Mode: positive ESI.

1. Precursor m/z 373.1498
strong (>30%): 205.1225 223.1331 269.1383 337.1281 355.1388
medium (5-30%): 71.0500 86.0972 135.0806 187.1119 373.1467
Formula C17H24O9 ([M+H]+), rings plus double bonds: 6. No structure assigned. Collision energy 27.5.
Peak assignments: 373.1467 = C17H25O9+ (precursor); 355.1388 = C17H23O8+; 337.1281 = C17H21O7+; 269.1383 = C14H21O5+; 223.1331 = C13H19O3+; 205.1225 = C13H17O2+; 187.1119 = C13H15O+; 135.0806 = C9H11O+; 71.0500 = C4H7O+

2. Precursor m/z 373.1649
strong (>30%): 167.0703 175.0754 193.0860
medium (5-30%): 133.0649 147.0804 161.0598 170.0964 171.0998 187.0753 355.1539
The ion is C21H25O6+. Estimated probability 1.00. Collision energy 27.5.
Peak assignments: 355.1539 = C21H23O5+; 193.0860 = C11H13O3+; 187.0753 = C12H11O2+; 175.0754 = C11H11O2+; 167.0703 = C9H11O3+; 161.0598 = C10H9O2+; 147.0804 = C10H11O+; 133.0649 = C9H9O+

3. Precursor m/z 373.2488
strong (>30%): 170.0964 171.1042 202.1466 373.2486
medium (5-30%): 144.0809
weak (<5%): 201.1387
The ion is C22H33N2O3+. Estimated probability 0.99. Collision energy 27.5.
Peak assignments: 373.2486 = C22H33N2O3+ (precursor); 202.1466 = C13H18N2+•; 201.1387 = C13H17N2+; 171.1042 = C12H13N+•; 170.0964 = C12H12N+; 144.0809 = C10H10N+

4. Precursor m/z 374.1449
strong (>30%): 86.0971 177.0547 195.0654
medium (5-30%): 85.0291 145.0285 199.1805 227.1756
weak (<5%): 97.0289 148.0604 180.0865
The ion is C16H24NO9+. Likely class: Organooxygen compounds. Estimated probability 1.00. Collision energy 27.5.
Peak assignments: 195.0654 = C10H11O4+; 177.0547 = C10H9O3+; 145.0285 = C9H5O2+; 85.0291 = C4H5O2+

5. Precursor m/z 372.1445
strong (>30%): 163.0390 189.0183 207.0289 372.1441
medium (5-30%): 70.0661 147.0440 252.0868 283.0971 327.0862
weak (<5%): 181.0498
The ion is C20H22NO6+. Estimated probability 0.95. Collision energy 27.5.
Peak assignments: 372.1441 = C20H22NO6+ (precursor); 327.0862 = C18H15O6+; 283.0971 = C17H15O4+; 252.0868 = C12H14NO5+; 207.0289 = C10H7O5+; 163.0390 = C9H7O3+; 147.0440 = C9H7O2+; 70.0661 = C4H8N+

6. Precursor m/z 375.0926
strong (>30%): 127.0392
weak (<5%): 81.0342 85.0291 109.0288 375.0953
Ion C15H19O11+, likely [M+H]+ of C15H18O11; structure open. Estimated probability 0.99. Collision energy 27.5.
Peak assignments: 375.0953 = C15H19O11+ (precursor); 127.0392 = C6H7O3+; 85.0291 = C4H5O2+
Ranked candidates for C15H18O11 [M+H]+: Cc1occc(=O)c1OC1OC(COC(=O)CC(=O)O)C(O)C(O)C1O (in silico) 20%; something else 80%

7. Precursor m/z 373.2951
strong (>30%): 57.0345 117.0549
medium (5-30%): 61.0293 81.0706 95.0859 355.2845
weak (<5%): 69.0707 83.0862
Ion C21H41O5+, likely [M+H]+ of C21H40O5; structure open. Likely class: Glycerolipids. Estimated probability 0.94. Collision energy 27.5.
Peak assignments: 355.2845 = C21H39O4+; 117.0549 = C5H9O3+; 95.0859 = C7H11+; 83.0862 = C6H11+; 81.0706 = C6H9+; 61.0293 = C2H5O2+; 57.0345 = C3H5O+

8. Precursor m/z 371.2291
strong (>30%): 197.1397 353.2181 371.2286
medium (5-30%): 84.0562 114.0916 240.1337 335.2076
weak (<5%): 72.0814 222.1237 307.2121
Tentative composition C17H31N4O5+. Estimated probability 0.87. Collision energy 27.5.
Peak assignments: 371.2286 = C17H31N4O5+ (precursor); 353.2181 = C17H29N4O4+; 335.2076 = C17H27N4O3+; 222.1237 = C11H16N3O2+; 197.1397 = C9H17N4O+; 114.0916 = C6H12NO+; 84.0562 = C3H6N3+; 72.0814 = C4H10N+

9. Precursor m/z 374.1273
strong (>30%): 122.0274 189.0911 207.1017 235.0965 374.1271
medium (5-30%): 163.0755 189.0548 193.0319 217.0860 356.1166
The ion is C16H24NO7S+. Likely class: Carboxylic acids and derivatives. Estimated probability 0.99. Collision energy 27.5.
Peak assignments: 374.1271 = C16H24NO7S+ (precursor); 356.1166 = C16H22NO6S+; 235.0965 = C13H15O4+; 217.0860 = C13H13O3+; 207.1017 = C12H15O3+; 193.0319 = C10H9O2S+; 189.0911 = C12H13O2+; 189.0548 = C11H9O3+; 163.0755 = C10H11O2+; 122.0274 = C3H8NO2S+

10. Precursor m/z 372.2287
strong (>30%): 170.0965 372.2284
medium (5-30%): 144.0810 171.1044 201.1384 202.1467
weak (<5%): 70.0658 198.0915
The ion is C21H30N3O3+. Estimated probability 0.97. Collision energy 27.5.
Peak assignments: 372.2284 = C21H30N3O3+ (precursor); 202.1467 = C13H18N2+•; 201.1384 = C13H17N2+; 171.1044 = C12H13N+•; 170.0965 = C12H12N+; 144.0810 = C10H10N+

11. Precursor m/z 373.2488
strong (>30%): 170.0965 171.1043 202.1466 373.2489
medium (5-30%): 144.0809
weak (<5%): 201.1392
The ion is C22H33N2O3+. Estimated probability 0.99. Collision energy 27.5.
Peak assignments: 373.2489 = C22H33N2O3+ (precursor); 202.1466 = C13H18N2+•; 201.1392 = C13H17N2+; 171.1043 = C12H13N+•; 170.0965 = C12H12N+; 144.0809 = C10H10N+

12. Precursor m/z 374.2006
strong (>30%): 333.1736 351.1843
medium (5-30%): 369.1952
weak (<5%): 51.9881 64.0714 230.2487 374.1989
No confident match or formula. Collision energy 27.5.

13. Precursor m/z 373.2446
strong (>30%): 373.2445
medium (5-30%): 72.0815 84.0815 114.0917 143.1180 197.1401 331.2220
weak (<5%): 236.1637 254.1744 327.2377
Ion C17H33N4O5+, likely [M+H]+ of C17H32N4O5; structure open. Estimated probability 0.92. Collision energy 27.5.
Peak assignments: 373.2445 = C17H33N4O5+ (precursor); 254.1744 = C12H22N4O2+•; 236.1637 = C12H20N4O+•; 197.1401 = C9H17N4O+; 143.1180 = C7H15N2O+; 114.0917 = C6H12NO+; 84.0815 = C5H10N+; 72.0815 = C4H10N+

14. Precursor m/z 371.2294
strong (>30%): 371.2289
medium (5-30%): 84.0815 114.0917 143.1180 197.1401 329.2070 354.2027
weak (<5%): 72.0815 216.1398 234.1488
Tentative composition C17H31N4O5+. Estimated probability 0.84. Collision energy 27.5.
Peak assignments: 371.2289 = C17H31N4O5+ (precursor); 354.2027 = C17H28N3O5+; 329.2070 = C16H29N2O5+; 234.1488 = C14H20NO2+; 197.1401 = C9H17N4O+; 143.1180 = C7H15N2O+; 114.0917 = C6H12NO+; 84.0815 = C5H10N+; 72.0815 = C4H10N+

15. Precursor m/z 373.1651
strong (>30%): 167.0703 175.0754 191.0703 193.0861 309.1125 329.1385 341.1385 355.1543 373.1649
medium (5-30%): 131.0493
The ion is C21H25O6+. Estimated probability 0.99. Collision energy 27.5.
Peak assignments: 373.1649 = C21H25O6+ (precursor); 355.1543 = C21H23O5+; 341.1385 = C20H21O5+; 329.1385 = C19H21O5+; 309.1125 = C19H17O4+; 193.0861 = C11H13O3+; 191.0703 = C11H11O3+; 175.0754 = C11H11O2+; 167.0703 = C9H11O3+; 131.0493 = C9H7O+

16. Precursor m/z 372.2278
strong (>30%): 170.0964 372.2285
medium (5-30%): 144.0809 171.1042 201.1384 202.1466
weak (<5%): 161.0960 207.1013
The ion is C21H30N3O3+. Estimated probability 0.97. Collision energy 27.5.
Peak assignments: 372.2285 = C21H30N3O3+ (precursor); 202.1466 = C13H18N2+•; 201.1384 = C13H17N2+; 171.1042 = C12H13N+•; 170.0964 = C12H12N+; 144.0809 = C10H10N+

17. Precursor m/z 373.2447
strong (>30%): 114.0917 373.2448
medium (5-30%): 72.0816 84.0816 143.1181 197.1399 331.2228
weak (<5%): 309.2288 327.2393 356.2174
Ion C17H33N4O5+, likely [M+H]+ of C17H32N4O5; structure open. Estimated probability 0.91. Collision energy 27.5.
Peak assignments: 373.2448 = C17H33N4O5+ (precursor); 356.2174 = C17H30N3O5+; 331.2228 = C16H31N2O5+; 327.2393 = C16H31N4O3+; 309.2288 = C16H29N4O2+; 197.1399 = C9H17N4O+; 143.1181 = C7H15N2O+; 114.0917 = C6H12NO+; 84.0816 = C5H10N+; 72.0816 = C4H10N+

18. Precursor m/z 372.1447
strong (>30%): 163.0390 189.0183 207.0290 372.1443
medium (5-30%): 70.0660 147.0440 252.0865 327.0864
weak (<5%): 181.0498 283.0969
Ion C20H22NO6+, likely [M+H]+ of C20H21NO6; structure open. Estimated probability 0.73. Collision energy 27.5.
Peak assignments: 372.1443 = C20H22NO6+ (precursor); 327.0864 = C18H15O6+; 252.0865 = C12H14NO5+; 207.0290 = C10H7O5+; 163.0390 = C9H7O3+; 147.0440 = C9H7O2+; 70.0660 = C4H8N+

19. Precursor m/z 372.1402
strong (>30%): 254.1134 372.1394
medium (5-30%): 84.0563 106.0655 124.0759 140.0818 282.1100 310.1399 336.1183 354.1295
Ion C15H22N3O8+, likely [M+H]+ of C15H21N3O8; structure open. Estimated probability 0.84. Collision energy 27.5.
Peak assignments: 372.1394 = C15H22N3O8+ (precursor); 354.1295 = C15H20N3O7+; 310.1399 = C14H20N3O5+; 254.1134 = C11H16N3O4+; 140.0818 = C6H10N3O+; 124.0759 = C7H10NO+; 106.0655 = C7H8N+; 84.0563 = C3H6N3+

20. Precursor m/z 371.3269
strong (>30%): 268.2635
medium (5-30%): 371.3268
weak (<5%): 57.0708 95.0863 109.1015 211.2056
The ion is C21H43N2O3+. Estimated probability 1.00. Collision energy 27.5.
Peak assignments: 371.3268 = C21H43N2O3+ (precursor); 268.2635 = C17H34NO+

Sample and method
Species named by the depositors: Selaginella moellendorffii
Mass spectrometer: Q Exactive
Title: Reference metabolome of Selaginella moellendorffii, several tissues, redundant spectra removed
